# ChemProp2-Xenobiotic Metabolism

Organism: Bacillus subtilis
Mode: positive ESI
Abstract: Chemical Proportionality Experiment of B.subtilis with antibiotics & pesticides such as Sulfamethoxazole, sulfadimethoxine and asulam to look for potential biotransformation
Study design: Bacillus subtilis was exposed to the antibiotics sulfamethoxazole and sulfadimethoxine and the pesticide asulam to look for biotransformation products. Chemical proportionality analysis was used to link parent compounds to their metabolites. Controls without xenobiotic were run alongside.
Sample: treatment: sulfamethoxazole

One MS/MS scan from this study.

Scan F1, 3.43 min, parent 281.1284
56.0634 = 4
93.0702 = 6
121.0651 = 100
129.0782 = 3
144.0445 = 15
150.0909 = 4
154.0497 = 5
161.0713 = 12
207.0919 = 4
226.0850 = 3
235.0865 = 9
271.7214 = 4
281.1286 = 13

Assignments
F1 (281.1284): Ion C17H17N2O2+, likely [M+H]+ of C17H16N2O2; structure open. (p = 0.72).
Structure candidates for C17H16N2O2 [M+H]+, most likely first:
0.24 O=C(NC1CCCc2occc21)c1cc2ccccc2[nH]1
0.11 O=C(NC1CCCc2occc21)c1c[nH]c2ccccc12
0.06 O=C(NC1CCCc2occc21)c1cccc2cc[nH]c12
0.04 O=C(NC1CCCc2occc21)c1cccc2[nH]ccc12
0.03 O=C(NC1CCCc2occc21)c1ccc2[nH]ccc2c1
0.52 none of these
Peaks:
93.0702 C7H9+
121.0651 C8H9O+
144.0445 C9H6NO+
161.0713 C9H9N2O+
235.0865 C15H11N2O+ loss of C2H6O
281.1286 precursor
